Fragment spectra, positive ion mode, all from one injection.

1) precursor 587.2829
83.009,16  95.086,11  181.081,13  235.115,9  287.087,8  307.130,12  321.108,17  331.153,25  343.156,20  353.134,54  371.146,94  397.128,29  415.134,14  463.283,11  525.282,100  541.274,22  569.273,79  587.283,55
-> C30H44NaO10+; most likely C30H44O10 as [M+Na]+. No structure assigned. (p = 0.95). Retention time: 695 s.
Peak assignments: 587.283 = precursor | 569.273 = C30H42NaO9+ (H2O lost) | 525.282 = C29H42NaO7+ (CH2O3 lost) | 463.283 = C28H40NaO4+ (C2H4O6 lost) | 371.146 = C19H24NaO6+ | 353.134 = C19H22NaO5+ | 331.153 = C19H23O5+ | 321.108 = C18H18NaO4+ | 307.130 = C18H20NaO3+ | 95.086 = C7H11+

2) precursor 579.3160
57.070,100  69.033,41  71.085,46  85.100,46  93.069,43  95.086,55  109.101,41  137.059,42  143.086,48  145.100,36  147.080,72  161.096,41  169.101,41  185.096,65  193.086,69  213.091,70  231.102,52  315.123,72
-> C31H47O10+; most likely C31H46O10 as [M+H]+. No structure assigned. (p = 0.93). Retention time: 693 s.
Peak assignments: 315.123 = C18H19O5+ | 231.102 = C14H15O3+ | 213.091 = C14H13O2+ | 193.086 = C11H13O3+ | 185.096 = C13H13O+ | 169.101 = C13H13+ | 161.096 = C11H13O+ | 147.080 = C10H11O+ | 145.100 = C11H13+ | 143.086 = C11H11+ | 137.059 = C8H9O2+ | 109.101 = C8H13+ | 95.086 = C7H11+ | 93.069 = C7H9+ | 85.100 = C6H13+ | 71.085 = C5H11+ | 69.033 = C4H5O+ | 57.070 = C4H9+

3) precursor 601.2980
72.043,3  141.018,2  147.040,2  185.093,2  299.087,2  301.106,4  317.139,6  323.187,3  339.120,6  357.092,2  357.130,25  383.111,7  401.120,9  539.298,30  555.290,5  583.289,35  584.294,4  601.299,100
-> C31H46NaO10+; most likely C31H46O10 as [M+Na]+. No structure assigned. (p = 0.97). Retention time: 692 s.
Peak assignments: 601.299 = precursor | 583.289 = C31H44NaO9+ (H2O lost) | 555.290 = C30H44NaO8+ (CH2O2 lost) | 539.298 = C30H44NaO7+ (CH2O3 lost) | 401.120 = C19H22NaO8+ | 357.130 = C18H22NaO6+ | 339.120 = C18H20NaO5+ | 317.139 = C18H21O5+ | 301.106 = C17H17O5+ | 185.093 = C11H14NaO+ | 141.018 = C6H5O4+

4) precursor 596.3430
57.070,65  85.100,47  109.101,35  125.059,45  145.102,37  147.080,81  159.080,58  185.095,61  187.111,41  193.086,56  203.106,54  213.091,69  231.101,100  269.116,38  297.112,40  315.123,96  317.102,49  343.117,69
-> C31H50NO10+; most likely C31H46O10 as [M+NH4]+. No structure assigned. (p = 0.97). Retention time: 689 s.
Peak assignments: 317.102 = C17H17O6+ | 315.123 = C18H19O5+ | 297.112 = C18H17O4+ | 231.101 = C14H15O3+ | 213.091 = C14H13O2+ | 203.106 = C13H15O2+ | 193.086 = C11H13O3+ | 187.111 = C13H15O+ | 185.095 = C13H13O+ | 159.080 = C11H11O+ | 147.080 = C10H11O+ | 145.102 = C11H13+ | 125.059 = C7H9O2+ | 109.101 = C8H13+ | 85.100 = C6H13+ | 57.070 = C4H9+

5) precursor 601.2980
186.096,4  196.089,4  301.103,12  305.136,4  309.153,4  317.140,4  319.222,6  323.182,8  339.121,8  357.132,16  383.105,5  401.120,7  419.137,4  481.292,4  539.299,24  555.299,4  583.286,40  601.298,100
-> C31H46NaO10+; most likely C31H46O10 as [M+Na]+. No structure assigned. (p = 0.94). Retention time: 694 s.
Peak assignments: 601.298 = precursor | 583.286 = C31H44NaO9+ (H2O lost) | 539.299 = C30H44NaO7+ (CH2O3 lost) | 481.292 = C28H42NaO5+ (C3H4O5 lost) | 401.120 = C19H22NaO8+ | 339.121 = C18H20NaO5+ | 323.182 = C16H28NaO5+ | 305.136 = C15H22NaO5+ | 301.103 = C15H18NaO5+ | 196.089 = C14H12O+•

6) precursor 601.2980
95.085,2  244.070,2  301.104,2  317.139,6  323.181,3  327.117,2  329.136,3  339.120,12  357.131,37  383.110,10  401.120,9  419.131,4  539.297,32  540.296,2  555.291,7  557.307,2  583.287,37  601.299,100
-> C31H46NaO10+; most likely C31H46O10 as [M+Na]+. No structure assigned. (p = 0.97). Retention time: 692 s.
Peak assignments: 601.299 = precursor | 583.287 = C31H44NaO9+ (H2O lost) | 557.307 = C30H46NaO8+ (CO2 lost) | 555.291 = C30H44NaO8+ (CH2O2 lost) | 539.297 = C30H44NaO7+ (CH2O3 lost) | 419.131 = C19H24NaO9+ (C12H22O lost) | 401.120 = C19H22NaO8+ | 383.110 = C19H20NaO7+ | 357.131 = C18H22NaO6+ | 339.120 = C18H20NaO5+ | 329.136 = C17H22NaO5+ | 327.117 = C26H15+ | 323.181 = C16H28NaO5+ | 317.139 = C18H21O5+ | 301.104 = C15H18NaO5+ | 95.085 = C7H11+

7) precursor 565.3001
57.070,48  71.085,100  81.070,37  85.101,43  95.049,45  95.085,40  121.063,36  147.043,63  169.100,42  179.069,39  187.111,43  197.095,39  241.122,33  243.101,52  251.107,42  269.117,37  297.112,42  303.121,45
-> Composition C30H45O10+; not identified further. (p = 0.99). Retention time: 696 s.
Peak assignments: 303.121 = C17H19O5+ | 297.112 = C18H17O4+ | 269.117 = C17H17O3+ | 251.107 = C17H15O2+ | 243.101 = C15H15O3+ | 241.122 = C16H17O2+ | 197.095 = C14H13O+ | 187.111 = C13H15O+ | 179.069 = C10H11O3+ | 169.100 = C13H13+ | 147.043 = C9H7O2+ | 95.085 = C7H11+ | 95.049 = C6H7O+ | 85.101 = C6H13+ | 81.070 = C6H9+ | 71.085 = C5H11+ | 57.070 = C4H9+

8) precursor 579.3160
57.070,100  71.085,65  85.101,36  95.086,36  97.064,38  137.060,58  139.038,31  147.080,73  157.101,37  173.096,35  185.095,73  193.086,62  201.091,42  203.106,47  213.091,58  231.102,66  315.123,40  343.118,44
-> C31H47O10+; most likely C31H46O10 as [M+H]+. No structure assigned. (p = 0.94). Retention time: 690 s.
Peak assignments: 315.123 = C18H19O5+ | 231.102 = C14H15O3+ | 213.091 = C14H13O2+ | 203.106 = C13H15O2+ | 201.091 = C13H13O2+ | 193.086 = C11H13O3+ | 185.095 = C13H13O+ | 173.096 = C12H13O+ | 157.101 = C12H13+ | 147.080 = C10H11O+ | 139.038 = C7H7O3+ | 137.060 = C8H9O2+ | 97.064 = C6H9O+ | 95.086 = C7H11+ | 85.101 = C6H13+ | 71.085 = C5H11+ | 57.070 = C4H9+

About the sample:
Organism or sample type: Austrobuxus carunculatus
Preparation in this study: Fruit extracted with ethyl acetate; Agilent 6540 Q-TOF LC-MS/MS, DDA, positive ionisation.
Run details: material: fruit; method: Agilent 6540 Q-TOF, DDA, positive mode; extract: ethyl acetate
Project: Austrobuxus carunculatus submission
